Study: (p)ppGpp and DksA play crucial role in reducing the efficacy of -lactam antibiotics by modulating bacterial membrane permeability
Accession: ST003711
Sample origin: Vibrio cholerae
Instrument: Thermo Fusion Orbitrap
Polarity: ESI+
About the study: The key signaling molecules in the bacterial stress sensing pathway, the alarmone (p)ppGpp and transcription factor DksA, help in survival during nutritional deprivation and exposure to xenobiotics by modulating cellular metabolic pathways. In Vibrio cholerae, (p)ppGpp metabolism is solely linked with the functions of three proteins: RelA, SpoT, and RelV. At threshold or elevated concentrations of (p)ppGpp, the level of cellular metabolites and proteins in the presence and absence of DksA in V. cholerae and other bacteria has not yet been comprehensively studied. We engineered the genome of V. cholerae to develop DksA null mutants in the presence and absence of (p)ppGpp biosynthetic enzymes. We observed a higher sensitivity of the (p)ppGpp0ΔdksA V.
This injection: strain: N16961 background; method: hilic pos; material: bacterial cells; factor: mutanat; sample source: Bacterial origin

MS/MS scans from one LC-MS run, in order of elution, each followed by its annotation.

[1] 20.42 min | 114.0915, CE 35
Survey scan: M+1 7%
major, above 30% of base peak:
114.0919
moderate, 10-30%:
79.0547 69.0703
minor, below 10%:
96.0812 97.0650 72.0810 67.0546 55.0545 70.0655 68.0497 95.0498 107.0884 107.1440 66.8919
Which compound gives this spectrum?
Composition C6H12NO+; not identified further.
Peak formulas, by exact mass: 55.0545: C4H7+ (loss of C2H5NO); 67.0546: C5H7+ (loss of CH5NO); 68.0497: C4H6N+ (loss of C2H6O); 69.0703: C5H9+ (loss of CH3NO); 70.0655: C4H8N+ (loss of C2H4O); 72.0810: C4H10N+ (loss of C2H2O); 79.0547: C6H7+ (loss of H2O + NH3); 96.0812: C6H10N+ (loss of H2O); 97.0650: C6H9O+ (loss of NH3); 114.0919: C6H12NO+ precursor

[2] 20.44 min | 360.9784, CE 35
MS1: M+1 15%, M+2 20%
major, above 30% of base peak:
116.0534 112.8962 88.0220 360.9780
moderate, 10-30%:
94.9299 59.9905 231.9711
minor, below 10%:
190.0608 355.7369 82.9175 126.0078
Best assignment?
Unknown.

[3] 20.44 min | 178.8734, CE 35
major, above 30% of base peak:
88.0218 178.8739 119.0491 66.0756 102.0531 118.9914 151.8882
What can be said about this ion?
Unassigned.

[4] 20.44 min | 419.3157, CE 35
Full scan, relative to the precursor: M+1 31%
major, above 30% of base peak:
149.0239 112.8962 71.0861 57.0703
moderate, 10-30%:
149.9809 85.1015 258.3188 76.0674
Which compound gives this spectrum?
Likely formula C26H42O4 ([M+H]+, ion C26H43O4+). Likely class: Benzene and substituted derivatives.
Structure candidates for C26H42O4 [M+H]+, most likely first: Diisononyl phthalate, CC(C)CCCCCCOC(=O)c1ccccc1C(=O)OCCCCCCC(C)C 30%; Bis(3,5,5-trimethylhexyl) phthalate, CC(CCOC(=O)c1ccccc1C(=O)OCCC(C)CC(C)(C)C)CC(C)(C)C 6%; Dinonyl phthalate, CCCCCCCCCOC(=O)c1ccccc1C(=O)OCCCCCCCCC 4%; Octyl decyl phthalate, CCCCCCCCCCOC(=O)c1ccccc1C(=O)OCCCCCCCC 3%; not listed 57%
Peak formulas, by exact mass: 57.0703: C4H9+; 71.0861: C5H11+; 85.1015: C6H13+; 149.0239: C8H5O3+

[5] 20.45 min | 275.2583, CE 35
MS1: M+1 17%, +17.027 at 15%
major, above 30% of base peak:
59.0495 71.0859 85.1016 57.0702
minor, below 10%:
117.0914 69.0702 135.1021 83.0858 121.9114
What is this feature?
Likely formula C16H34O3 ([M+H]+, ion C16H35O3+).
Structure candidates for C16H34O3 [M+H]+, most likely first: 1-(1-decoxypropan-2-yloxy)propan-2-ol, CCCCCCCCCCOCC(C)OCC(C)O 11%; CC(C)CCCC(C)CCOCC(C)OCC(C)O (in silico) 8%; not listed 81%
Peak formulas, by exact mass: 57.0702: C4H9+; 59.0495: C3H7O+; 69.0702: C5H9+; 71.0859: C5H11+; 85.1016: C6H13+; 117.0914: C6H13O2+

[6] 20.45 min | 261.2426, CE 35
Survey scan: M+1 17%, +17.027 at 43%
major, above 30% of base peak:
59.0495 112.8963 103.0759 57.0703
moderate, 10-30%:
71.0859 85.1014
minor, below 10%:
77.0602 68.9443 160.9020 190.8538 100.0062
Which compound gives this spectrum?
Likely formula C15H32O3 ([M+H]+, ion C15H33O3+). Likely class: Organooxygen compounds.
Structure candidates for C15H32O3 [M+H]+, most likely first: 1-[2-(2-methoxyethoxy)ethoxy]decane, CCCCCCCCCCOCCOCCOC 45%; not listed 55%
Peak formulas, by exact mass: 57.0703: C4H9+; 59.0495: C3H7O+; 71.0859: C5H11+; 77.0602: C3H9O2+; 85.1014: C6H13+; 103.0759: C5H11O2+

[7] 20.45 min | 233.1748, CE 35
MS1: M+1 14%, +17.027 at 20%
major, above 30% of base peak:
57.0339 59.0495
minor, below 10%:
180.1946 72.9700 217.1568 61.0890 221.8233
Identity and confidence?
Composition C12H25O4+; not identified further.
Structure candidates, most likely first: Tetrapropylene glycol, CC(O)COC(C)COC(C)COC(C)CO as [M+H-H2O]+ 6%; CC=COCC(C)OCC(C)OCC(C)O as [M+H]+ 5%; CC=COC(C)COCC(C)OCC(C)O as [M+H]+ (in silico) 5%; 3-[3-(3-prop-2-enoxypropoxy)propoxy]propan-1-ol, C=CCOCCCOCCCOCCCO as [M+H]+ 5%; not listed 79%
Peak formulas, by exact mass: 57.0339: C3H5O+; 59.0495: C3H7O+

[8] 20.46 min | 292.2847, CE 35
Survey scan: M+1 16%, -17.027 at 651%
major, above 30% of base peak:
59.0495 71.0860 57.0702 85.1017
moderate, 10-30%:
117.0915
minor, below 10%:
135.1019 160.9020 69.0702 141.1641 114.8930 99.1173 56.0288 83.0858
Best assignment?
Likely formula C16H34O3 ([M+NH4]+, ion C16H38NO3+).
Peak formulas, by exact mass: 57.0702: C4H9+; 59.0495: C3H7O+; 69.0702: C5H9+; 71.0860: C5H11+; 85.1017: C6H13+; 117.0915: C6H13O2+; 135.1019: C6H15O3+

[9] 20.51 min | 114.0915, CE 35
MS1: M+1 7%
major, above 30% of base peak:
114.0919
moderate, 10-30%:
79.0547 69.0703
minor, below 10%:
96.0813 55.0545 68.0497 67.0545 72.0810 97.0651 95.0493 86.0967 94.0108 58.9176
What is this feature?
Composition C6H12NO+; not identified further.
Peak formulas, by exact mass: 55.0545: C4H7+ (loss of C2H5NO); 67.0545: C5H7+ (loss of CH5NO); 68.0497: C4H6N+ (loss of C2H6O); 69.0703: C5H9+ (loss of CH3NO); 72.0810: C4H10N+ (loss of C2H2O); 79.0547: C6H7+ (loss of H2O + NH3); 86.0967: C5H12N+ (loss of CO); 96.0813: C6H10N+ (loss of H2O); 97.0651: C6H9O+ (loss of NH3); 114.0919: C6H12NO+ precursor

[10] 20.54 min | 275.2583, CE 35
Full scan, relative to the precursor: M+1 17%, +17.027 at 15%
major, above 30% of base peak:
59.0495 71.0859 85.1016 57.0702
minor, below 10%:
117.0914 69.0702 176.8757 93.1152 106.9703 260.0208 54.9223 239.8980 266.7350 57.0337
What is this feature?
Likely formula C16H34O3 ([M+H]+, ion C16H35O3+).
Structure candidates for C16H34O3 [M+H]+, most likely first: 1-(1-decoxypropan-2-yloxy)propan-2-ol, CCCCCCCCCCOCC(C)OCC(C)O 11%; CC(C)CCCC(C)CCOCC(C)OCC(C)O (in silico) 8%; not listed 81%
Peak formulas, by exact mass: 57.0702: C4H9+; 59.0495: C3H7O+; 71.0859: C5H11+; 85.1016: C6H13+; 117.0914: C6H13O2+

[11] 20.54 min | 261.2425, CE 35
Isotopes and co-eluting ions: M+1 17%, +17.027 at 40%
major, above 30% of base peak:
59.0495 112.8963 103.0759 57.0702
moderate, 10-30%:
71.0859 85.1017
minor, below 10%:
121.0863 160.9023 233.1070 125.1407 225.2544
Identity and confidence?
Likely formula C15H32O3 ([M+H]+, ion C15H33O3+).
Structure candidates for C15H32O3 [M+H]+, most likely first: 1-[2-(2-methoxyethoxy)ethoxy]decane, CCCCCCCCCCOCCOCCOC 45%; not listed 55%
Peak formulas, by exact mass: 57.0702: C4H9+; 59.0495: C3H7O+; 71.0859: C5H11+; 85.1017: C6H13+; 103.0759: C5H11O2+; 121.0863: C5H13O3+

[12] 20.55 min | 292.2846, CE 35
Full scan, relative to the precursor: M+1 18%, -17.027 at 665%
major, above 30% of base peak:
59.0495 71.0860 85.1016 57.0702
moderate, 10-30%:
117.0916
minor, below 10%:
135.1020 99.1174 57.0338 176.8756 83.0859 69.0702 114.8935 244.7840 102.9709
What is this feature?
Likely formula C16H34O3 ([M+NH4]+, ion C16H38NO3+).
Peak formulas, by exact mass: 57.0338: C3H5O+; 57.0702: C4H9+; 59.0495: C3H7O+; 71.0860: C5H11+; 85.1016: C6H13+; 99.1174: C7H15+; 117.0916: C6H13O2+; 135.1020: C6H15O3+

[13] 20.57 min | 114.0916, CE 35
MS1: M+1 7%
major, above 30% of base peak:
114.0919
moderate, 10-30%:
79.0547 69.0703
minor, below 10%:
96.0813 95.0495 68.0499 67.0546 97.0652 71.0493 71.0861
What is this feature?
Composition C6H12NO+; not identified further.
Peak formulas, by exact mass: 67.0546: C5H7+ (loss of CH5NO); 68.0499: C4H6N+ (loss of C2H6O); 69.0703: C5H9+ (loss of CH3NO); 71.0493: C4H7O+ (loss of C2H5N); 71.0861: C5H11+ (loss of HNCO); 79.0547: C6H7+ (loss of H2O + NH3); 96.0813: C6H10N+ (loss of H2O); 97.0652: C6H9O+ (loss of NH3); 114.0919: C6H12NO+ precursor

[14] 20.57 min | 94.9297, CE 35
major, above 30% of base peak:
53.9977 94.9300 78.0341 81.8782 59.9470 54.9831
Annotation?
No confident match or formula.

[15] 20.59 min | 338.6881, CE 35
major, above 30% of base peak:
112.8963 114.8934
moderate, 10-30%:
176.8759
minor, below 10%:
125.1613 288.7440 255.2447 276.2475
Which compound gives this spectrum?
No annotation.

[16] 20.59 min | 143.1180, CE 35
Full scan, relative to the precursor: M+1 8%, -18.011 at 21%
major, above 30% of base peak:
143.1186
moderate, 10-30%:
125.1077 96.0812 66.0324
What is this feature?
Composition C7H15N2O+; not identified further.
Structure candidates for C7H14N2O [M+H]+, most likely first: OCC12CNCC1CNC2 15%; OC1CNC2CNCC2C1 (in silico) 7%; OCC1NCC2CNCC21 3%; CC1(O)CNC12CCNC2 (in silico) 3%; not listed 72%
Peak formulas, by exact mass: 96.0812: C6H10N+ (loss of CH5NO); 125.1077: C7H13N2+ (loss of H2O); 143.1186: C7H15N2O+ precursor

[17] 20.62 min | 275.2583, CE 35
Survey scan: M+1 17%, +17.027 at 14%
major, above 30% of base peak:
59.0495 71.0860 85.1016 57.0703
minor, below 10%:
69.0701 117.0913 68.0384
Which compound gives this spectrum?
Likely formula C16H34O3 ([M+H]+, ion C16H35O3+).
Structure candidates for C16H34O3 [M+H]+, most likely first: 1-(1-decoxypropan-2-yloxy)propan-2-ol, CCCCCCCCCCOCC(C)OCC(C)O 11%; CC(C)CCCC(C)CCOCC(C)OCC(C)O (in silico) 8%; not listed 81%
Peak formulas, by exact mass: 57.0703: C4H9+; 59.0495: C3H7O+; 69.0701: C5H9+; 71.0860: C5H11+; 85.1016: C6H13+; 117.0913: C6H13O2+

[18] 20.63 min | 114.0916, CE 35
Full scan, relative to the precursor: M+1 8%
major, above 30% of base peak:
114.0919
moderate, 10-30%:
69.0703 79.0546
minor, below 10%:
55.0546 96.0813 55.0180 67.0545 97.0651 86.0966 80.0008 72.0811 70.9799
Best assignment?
Composition C6H12NO+; not identified further.
Peak formulas, by exact mass: 55.0180: C3H3O+ (loss of C3H9N); 55.0546: C4H7+ (loss of C2H5NO); 67.0545: C5H7+ (loss of CH5NO); 69.0703: C5H9+ (loss of CH3NO); 72.0811: C4H10N+ (loss of C2H2O); 79.0546: C6H7+ (loss of H2O + NH3); 86.0966: C5H12N+ (loss of CO); 96.0813: C6H10N+ (loss of H2O); 97.0651: C6H9O+ (loss of NH3); 114.0919: C6H12NO+ precursor

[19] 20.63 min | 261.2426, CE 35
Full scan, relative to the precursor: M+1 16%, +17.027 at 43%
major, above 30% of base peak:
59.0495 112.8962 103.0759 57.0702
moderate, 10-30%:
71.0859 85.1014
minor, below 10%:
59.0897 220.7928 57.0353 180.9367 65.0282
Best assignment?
Likely formula C15H32O3 ([M+H]+, ion C15H33O3+). Likely class: Organooxygen compounds.
Structure candidates for C15H32O3 [M+H]+, most likely first: 1-[2-(2-methoxyethoxy)ethoxy]decane, CCCCCCCCCCOCCOCCOC 45%; not listed 55%
Peak formulas, by exact mass: 57.0702: C4H9+; 59.0495: C3H7O+; 71.0859: C5H11+; 85.1014: C6H13+; 103.0759: C5H11O2+

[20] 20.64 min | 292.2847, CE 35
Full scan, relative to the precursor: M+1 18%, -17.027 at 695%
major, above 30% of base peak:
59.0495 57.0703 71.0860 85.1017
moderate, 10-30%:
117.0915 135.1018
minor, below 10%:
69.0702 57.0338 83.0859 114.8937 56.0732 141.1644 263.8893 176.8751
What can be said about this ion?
Likely formula C16H34O3 ([M+NH4]+, ion C16H38NO3+).
Peak formulas, by exact mass: 57.0703: C4H9+; 59.0495: C3H7O+; 69.0702: C5H9+; 71.0860: C5H11+; 85.1017: C6H13+; 117.0915: C6H13O2+; 135.1018: C6H15O3+
